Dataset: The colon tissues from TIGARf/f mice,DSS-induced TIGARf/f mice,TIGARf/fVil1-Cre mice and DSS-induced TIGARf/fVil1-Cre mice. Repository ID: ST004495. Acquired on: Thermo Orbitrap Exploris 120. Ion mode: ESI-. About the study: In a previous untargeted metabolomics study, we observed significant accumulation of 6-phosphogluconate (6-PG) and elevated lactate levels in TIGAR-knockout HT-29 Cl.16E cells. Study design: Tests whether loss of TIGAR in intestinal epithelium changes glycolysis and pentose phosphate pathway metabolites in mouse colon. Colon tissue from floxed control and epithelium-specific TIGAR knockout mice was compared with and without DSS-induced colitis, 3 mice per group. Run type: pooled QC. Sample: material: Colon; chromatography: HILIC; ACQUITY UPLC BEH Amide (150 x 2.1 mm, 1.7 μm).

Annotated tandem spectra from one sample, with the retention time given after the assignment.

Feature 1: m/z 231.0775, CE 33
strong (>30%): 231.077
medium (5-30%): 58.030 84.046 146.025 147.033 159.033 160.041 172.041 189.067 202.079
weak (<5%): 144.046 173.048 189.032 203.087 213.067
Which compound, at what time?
Ion C12H11N2O3-, likely [M-H]- of C12H12N2O3; structure open. Elutes at 114 s.
Assigned peaks: m/z 58.030 C2H4NO-; m/z 84.046 C4H6NO-; m/z 144.046 C9H6NO- (loss of C3H5NO2); m/z 147.033 C8H5NO2-•; m/z 159.033 C9H5NO2-•; m/z 160.041 C9H6NO2- (loss of C3H5NO); m/z 172.041 C10H6NO2- (loss of C2H5NO); m/z 189.067 C10H9N2O2- (loss of C2H2O); m/z 213.067 C12H9N2O2- (loss of H2O); m/z 231.077 C12H11N2O3- precursor

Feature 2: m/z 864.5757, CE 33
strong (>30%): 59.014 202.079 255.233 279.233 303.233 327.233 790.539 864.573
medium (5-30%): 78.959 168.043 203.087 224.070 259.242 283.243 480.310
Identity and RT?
[M+CH3COO]- of PC 38:6, C46H80NO8P (rule-based lipid annotation). Elutes at 144 s.
Assigned peaks: m/z 59.014 C2H3O2-; m/z 78.959 O3P-; m/z 168.043 C4H11NO4P-; m/z 224.070 C7H15NO5P-; m/z 255.233 C16H31O2-; m/z 259.242 C19H31-; m/z 279.233 C18H31O2-; m/z 283.243 C21H31-; m/z 303.233 C20H31O2-; m/z 327.233 C22H31O2-; m/z 480.310 C23H47NO7P-; m/z 790.539 C45H77NO8P- (loss of C3H6O2); m/z 864.573 C48H83NO10P- precursor

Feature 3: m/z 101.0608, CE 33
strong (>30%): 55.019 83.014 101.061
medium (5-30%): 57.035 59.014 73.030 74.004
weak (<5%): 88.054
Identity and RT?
Ion C5H9O2-, likely [M-H]- of C5H10O2; structure open. Elutes at 124 s.
Assigned peaks: m/z 55.019 C3H3O- (loss of C2H6O); m/z 57.035 C3H5O- (loss of C2H4O); m/z 59.014 C2H3O2- (loss of C3H6); m/z 73.030 C3H5O2- (loss of C2H4); m/z 101.061 C5H9O2- precursor
Ranked candidates for C5H10O2 [M-H]-: Ethyl propionate, CCOC(=O)CC, p=44%; 2-methylbutanoate, CCC(C)C(=O)O, p=4%; not listed, p=52%

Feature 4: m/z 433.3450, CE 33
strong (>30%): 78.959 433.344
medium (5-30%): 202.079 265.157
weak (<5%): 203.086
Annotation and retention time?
Ion C24H50O4P-, likely [M-H]- of C24H51O4P; structure open. Class: Organic phosphoric acids and derivatives. Elutes at 83 s.
Assigned peaks: m/z 78.959 O3P-; m/z 265.157 C12H26O4P-; m/z 433.344 C24H50O4P- precursor
Ranked candidates for C24H51O4P [M-H]-: didodecyl hydrogen phosphate, CCCCCCCCCCCCOP(=O)(O)OCCCCCCCCCCCC, p=44%; bis(2-butyloctyl) hydrogen phosphate, CCCCCCC(CCCC)COP(=O)(O)OCC(CCCC)CCCCCC, p=10%; bis(10-methylundecyl) hydrogen phosphate, CC(C)CCCCCCCCCOP(=O)(O)OCCCCCCCCCC(C)C, p=8%; Tris(2-ethylhexyl)phosphate, CCCCC(CC)COP(=O)(OCC(CC)CCCC)OCC(CC)CCCC, p=4%; not listed, p=34%

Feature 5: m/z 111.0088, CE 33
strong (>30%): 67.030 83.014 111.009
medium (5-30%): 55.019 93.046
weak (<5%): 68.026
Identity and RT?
Ion C5H3O3-, likely [M-H]- of C5H4O3; structure open. Elutes at 125 s.
Assigned peaks: m/z 55.019 C3H3O- (loss of C2O2); m/z 83.014 C4H3O2- (loss of CO); m/z 111.009 C5H3O3- precursor
Ranked candidates for C5H4O3 [M-H]-: 3-hydroxy-2H-pyran-2-one, O=c1occcc1O, p=13%; 2-hydroxyfuran-3-carbaldehyde, O=Cc1ccoc1O, p=6%; 5-hydroxyfuran-2-carbaldehyde, O=Cc1ccc(O)o1, p=6%; 3-hydroxyfuran-2-carbaldehyde, O=Cc1occc1O, p=4%; 5-hydroxycyclopent-3-ene-1,2-dione, O=C1C=CC(O)C1=O (in silico), p=4%; not listed, p=67%

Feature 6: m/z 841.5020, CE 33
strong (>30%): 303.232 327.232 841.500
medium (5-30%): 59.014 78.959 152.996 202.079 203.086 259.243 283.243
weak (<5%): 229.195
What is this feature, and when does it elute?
Head-group and chain ions give phosphatidylglycerol (or its isomer BMP): PG 20:4_22:6, C48H75O10P, [M-H]-. Elutes at 80 s.
Assigned peaks: m/z 59.014 C2H3O2-; m/z 78.959 O3P-; m/z 152.996 C3H6O5P-; m/z 259.243 C19H31-; m/z 283.243 C21H31-; m/z 303.232 C20H31O2-; m/z 327.232 C22H31O2-; m/z 841.500 C48H74O10P- precursor

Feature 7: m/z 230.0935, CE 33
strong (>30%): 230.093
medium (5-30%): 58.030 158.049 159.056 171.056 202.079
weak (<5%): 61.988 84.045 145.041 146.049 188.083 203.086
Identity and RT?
Ion C12H12N3O2-, likely [M-H]- of C12H13N3O2; structure open. Elutes at 117 s.
Assigned peaks: m/z 58.030 C2H4NO-; m/z 84.045 C4H6NO-; m/z 145.041 C8H5N2O- (loss of C4H7NO); m/z 158.049 C9H6N2O-•; m/z 159.056 C9H7N2O- (loss of C3H5NO); m/z 171.056 C10H7N2O- (loss of C2H5NO); m/z 188.083 C10H10N3O- (loss of C2H2O); m/z 230.093 C12H12N3O2- precursor
Ranked candidates for C12H13N3O2 [M-H]-: CC(=O)NCCc1c[nH]c2ccc(N=O)cc12 (in silico), p=9%; CC(=O)NC1Cc2cccc3[nH]c(=O)n(c23)C1, p=4%; not listed, p=87%

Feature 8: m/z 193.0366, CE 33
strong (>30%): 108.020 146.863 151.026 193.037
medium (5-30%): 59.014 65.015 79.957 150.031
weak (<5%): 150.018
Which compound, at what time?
Ion C7H5N4O3-, likely [M-H]- of C7H6N4O3; structure open. Class: Imidazopyrimidines. Elutes at 89 s.
Assigned peaks: m/z 65.015 C3HN2-; m/z 108.020 C4H2N3O- (loss of C3H3NO2); m/z 150.031 C6H4N3O2- (loss of HNCO); m/z 151.026 C5H3N4O2- (loss of C2H2O); m/z 193.037 C7H5N4O3- precursor
Ranked candidates for C7H6N4O3 [M-H]-: 9-acetyl-3H-purine-2,6-dione, CC(=O)n1cnc2c(=O)[nH]c(=O)[nH]c21, p=18%; CC(=O)n1cnc2[nH]c(=O)[nH]c(=O)c21 (in silico), p=4%; not listed, p=78%

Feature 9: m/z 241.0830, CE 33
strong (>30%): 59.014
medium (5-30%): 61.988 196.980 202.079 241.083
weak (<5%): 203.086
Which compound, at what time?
Ion C10H13N2O5-, likely [M-H]- of C10H14N2O5; structure open. Elutes at 143 s.
Assigned peaks: m/z 59.014 C2H3O2-; m/z 241.083 C10H13N2O5- precursor
Ranked candidates for C10H14N2O5 [M-H]-: Thymidine, Cc1cn(C2CC(O)C(CO)O2)c(=O)[nH]c1=O, p=34%; CC(=O)OCCOCn1c(=O)[nH]cc(C)c1=O, p=7%; CC(=O)OCC(CO)n1cc(C)c(=O)[nH]c1=O, p=3%; not listed, p=56%

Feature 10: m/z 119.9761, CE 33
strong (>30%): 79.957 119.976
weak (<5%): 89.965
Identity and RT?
Ion C2H2NO3S-, likely [M-H]- of C2H3NO3S; structure open. Elutes at 130 s.
Assigned peaks: m/z 89.965 CNO2S- (loss of CH2O); m/z 119.976 C2H2NO3S- precursor
Ranked candidates for C2H3NO3S [M-H]-: cyanomethanesulfonic acid, N#CCS(=O)(=O)O, p=45%; 1H-azirine-2-sulfonic acid, O=S(=O)(O)C1=CN1, p=3%; not listed, p=52%

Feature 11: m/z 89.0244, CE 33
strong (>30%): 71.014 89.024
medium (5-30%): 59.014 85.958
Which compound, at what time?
Ion C3H5O3-, likely [M-H]- of C3H6O3; structure open. Class: Organooxygen compounds. Elutes at 93 s.
Assigned peaks: m/z 59.014 C2H3O2- (loss of CH2O); m/z 71.014 C3H3O2- (loss of H2O); m/z 89.024 C3H5O3- precursor
Ranked candidates for C3H6O3 [M-H]-: 2-(hydroxymethyl)oxiran-2-ol, OCC1(O)CO1, p=30%; Dihydroxyacetone, O=C(CO)CO, p=14%; Methoxyacetic acid, COCC(=O)O, p=5%; not listed, p=51%

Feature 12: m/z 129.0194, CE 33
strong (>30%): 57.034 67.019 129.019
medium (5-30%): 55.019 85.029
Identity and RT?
The ion is C5H5O4-. Elutes at 119 s.
Assigned peaks: m/z 55.019 C3H3O- (loss of C2H2O3); m/z 57.034 C3H5O- (loss of C2O3); m/z 67.019 C4H3O- (loss of CH2O3); m/z 85.029 C4H5O2- (loss of CO2); m/z 129.019 C5H5O4- precursor

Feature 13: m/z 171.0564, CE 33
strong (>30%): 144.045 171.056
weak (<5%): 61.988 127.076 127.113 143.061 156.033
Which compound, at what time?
Ion C10H7N2O-, likely [M-H]- of C10H8N2O; structure open. Elutes at 99 s.
Assigned peaks: m/z 143.061 C9H7N2- (loss of CO); m/z 144.045 C9H6NO- (loss of HCN); m/z 171.056 C10H7N2O- precursor
Ranked candidates for C10H8N2O [M-H]-: 2-(4-hydroxy-1H-indol-3-yl)acetonitrile, N#CCc1c[nH]c2cccc(O)c12, p=6%; N#CCc1c[nH]c2cc(O)ccc12 (in silico), p=6%; not listed, p=88%

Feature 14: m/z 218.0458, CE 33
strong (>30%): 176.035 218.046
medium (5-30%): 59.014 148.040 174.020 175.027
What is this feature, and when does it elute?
Ion C11H8NO4-, likely [M-H]- of C11H9NO4; structure open. Elutes at 82 s.
Assigned peaks: m/z 59.014 C2H3O2-; m/z 148.040 C8H6NO2- (loss of C3H2O2); m/z 176.035 C9H6NO3- (loss of C2H2O); m/z 218.046 C11H8NO4- precursor

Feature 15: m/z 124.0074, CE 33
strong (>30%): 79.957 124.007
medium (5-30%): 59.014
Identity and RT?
Ion C2H6NO3S-, likely [M-H]- of C2H7NO3S; structure open. Elutes at 96 s.
Assigned peaks: m/z 59.014 C2H3O2- (loss of H3NOS); m/z 124.007 C2H6NO3S- precursor
Ranked candidates for C2H7NO3S [M-H]-: Taurine, NCCS(=O)(=O)O, p=13%; dimethylsulfamic acid, CN(C)S(=O)(=O)O, p=7%; not listed, p=80%

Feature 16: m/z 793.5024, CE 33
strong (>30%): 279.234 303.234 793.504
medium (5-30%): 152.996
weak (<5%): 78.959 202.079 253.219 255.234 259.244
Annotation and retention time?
phosphatidylglycerol (or its isomer BMP); PG 18:2_20:4; C44H75O10P; [M-H]-. Elutes at 82 s.
Assigned peaks: m/z 78.959 O3P-; m/z 152.996 C3H6O5P-; m/z 255.234 C16H31O2-; m/z 259.244 C19H31-; m/z 279.234 C18H31O2-; m/z 793.504 C44H74O10P- precursor

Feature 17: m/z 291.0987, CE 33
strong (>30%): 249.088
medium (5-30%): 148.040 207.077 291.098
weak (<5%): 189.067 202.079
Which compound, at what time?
Best ion formula, uncertain: C14H15N2O5-. Elutes at 102 s.
Assigned peaks: m/z 148.040 C8H6NO2-; m/z 189.067 C10H9N2O2-; m/z 207.077 C10H11N2O3- (loss of C4H4O2); m/z 249.088 C12H13N2O4- (loss of C2H2O); m/z 291.098 C14H15N2O5- precursor

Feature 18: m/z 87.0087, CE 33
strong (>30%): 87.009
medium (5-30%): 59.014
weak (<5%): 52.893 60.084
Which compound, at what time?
Ion C3H3O3-, likely [M-H]- of C3H4O3; structure open. Elutes at 118 s.
Assigned peaks: m/z 59.014 C2H3O2- (loss of CO); m/z 87.009 C3H3O3- precursor
Ranked candidates for C3H4O3 [M-H]-: Pyruvic acid, CC(=O)C(=O)O, p=36%; 3-Oxopropanoic acid, O=CCC(=O)O, p=4%; not listed, p=60%

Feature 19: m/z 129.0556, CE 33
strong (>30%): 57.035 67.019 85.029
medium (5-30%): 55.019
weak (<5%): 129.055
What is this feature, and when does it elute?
The ion is C6H9O3-. Elutes at 117 s.
Assigned peaks: m/z 55.019 C3H3O- (loss of C3H6O2); m/z 57.035 C3H5O- (loss of C3H4O2); m/z 67.019 C4H3O- (loss of C2H6O2); m/z 85.029 C4H5O2- (loss of C2H4O); m/z 129.055 C6H9O3- precursor

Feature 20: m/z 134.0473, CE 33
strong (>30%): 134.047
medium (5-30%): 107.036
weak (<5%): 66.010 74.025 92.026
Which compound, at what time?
The ion is C5H4N5-. Elutes at 135 s.
Assigned peaks: m/z 92.026 C4H2N3- (loss of CH2N2); m/z 107.036 C4H3N4- (loss of HCN); m/z 134.047 C5H4N5- precursor

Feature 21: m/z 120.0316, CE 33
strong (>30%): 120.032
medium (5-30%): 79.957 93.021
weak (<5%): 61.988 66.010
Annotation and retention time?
The ion is C4H2N5-. Elutes at 81 s.

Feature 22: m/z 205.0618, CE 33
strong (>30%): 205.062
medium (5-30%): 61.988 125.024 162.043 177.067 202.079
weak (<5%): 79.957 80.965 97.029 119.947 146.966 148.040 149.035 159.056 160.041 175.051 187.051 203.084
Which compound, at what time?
The ion is C10H9N2O3-. Elutes at 94 s.
Assigned peaks: m/z 97.029 C5H5O2-; m/z 125.024 C6H5O3- (loss of C4H4N2); m/z 148.040 C8H6NO2- (loss of C2H3NO); m/z 149.035 C7H5N2O2- (loss of C3H4O); m/z 159.056 C9H7N2O- (loss of CH2O2); m/z 160.041 C9H6NO2- (loss of CH3NO); m/z 162.043 C8H6N2O2-•; m/z 175.051 C9H7N2O2- (loss of CH2O); m/z 177.067 C9H9N2O2- (loss of CO); m/z 187.051 C10H7N2O2- (loss of H2O); m/z 205.062 C10H9N2O3- precursor

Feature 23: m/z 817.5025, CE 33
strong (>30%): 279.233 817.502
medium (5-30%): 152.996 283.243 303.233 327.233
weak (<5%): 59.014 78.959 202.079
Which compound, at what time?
Level 3: PG 40:8 | C46H75O10P | [M-H]-. Elutes at 81 s.
Assigned peaks: m/z 59.014 C2H3O2-; m/z 78.959 O3P-; m/z 152.996 C3H6O5P-; m/z 279.233 C18H31O2-; m/z 283.243 C21H31-; m/z 303.233 C20H31O2-; m/z 327.233 C22H31O2-; m/z 817.502 C46H74O10P- precursor

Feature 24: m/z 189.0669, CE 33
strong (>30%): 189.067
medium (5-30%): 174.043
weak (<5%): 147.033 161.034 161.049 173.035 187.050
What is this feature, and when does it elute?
Ion C10H9N2O2-, likely [M-H]- of C10H10N2O2; structure open. Elutes at 98 s.
Assigned peaks: m/z 173.035 C9H5N2O2- (loss of CH4); m/z 174.043 C9H6N2O2-•; m/z 189.067 C10H9N2O2- precursor

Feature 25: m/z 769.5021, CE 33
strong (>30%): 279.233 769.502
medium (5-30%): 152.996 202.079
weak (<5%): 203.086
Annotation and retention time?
phosphatidylglycerol (or its isomer BMP); PG 18:2_18:2; C42H75O10P; [M-H]-. Elutes at 83 s.
Assigned peaks: m/z 152.996 C3H6O5P-; m/z 279.233 C18H31O2-; m/z 769.502 C42H74O10P- precursor

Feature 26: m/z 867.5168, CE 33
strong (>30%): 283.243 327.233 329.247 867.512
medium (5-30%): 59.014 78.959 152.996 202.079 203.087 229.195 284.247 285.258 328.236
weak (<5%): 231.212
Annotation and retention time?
Fragments are those of a phosphatidylglycerol (or its isomer BMP). Mass fits PG 22:5_22:6, C50H77O10P, as [M-H]-. Elutes at 80 s.
Assigned peaks: m/z 59.014 C2H3O2-; m/z 78.959 O3P-; m/z 152.996 C3H6O5P-; m/z 231.212 C17H27-; m/z 283.243 C21H31-; m/z 327.233 C22H31O2-; m/z 867.512 C50H76O10P- precursor

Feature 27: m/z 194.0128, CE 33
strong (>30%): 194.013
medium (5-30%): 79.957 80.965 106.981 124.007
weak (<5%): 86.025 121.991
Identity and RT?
Ion C5H8NO5S-, likely [M-H]- of C5H9NO5S; structure open. Class: Organic sulfonic acids and derivatives. Elutes at 151 s.
Assigned peaks: m/z 80.965 HO3S-; m/z 86.025 C3H4NO2-; m/z 106.981 C2H3O3S- (loss of C3H5NO2); m/z 121.991 C2H4NO3S- (loss of C3H4O2); m/z 124.007 C2H6NO3S- (loss of C3H2O2); m/z 194.013 C5H8NO5S- precursor
Ranked candidates for C5H9NO5S [M-H]-: 2-(2-oxopropanoylamino)ethanesulfonic acid, CC(=O)C(=O)NCCS(=O)(=O)O (in silico), p=22%; not listed, p=78%

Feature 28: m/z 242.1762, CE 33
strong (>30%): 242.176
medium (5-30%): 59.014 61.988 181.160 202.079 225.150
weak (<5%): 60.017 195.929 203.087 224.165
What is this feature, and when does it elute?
The ion is C13H24NO3-. Elutes at 140 s.
Assigned peaks: m/z 59.014 C2H3O2-; m/z 181.160 C12H21O- (loss of CH3NO2); m/z 224.165 C13H22NO2- (loss of H2O); m/z 225.150 C13H21O3- (loss of NH3); m/z 242.176 C13H24NO3- precursor
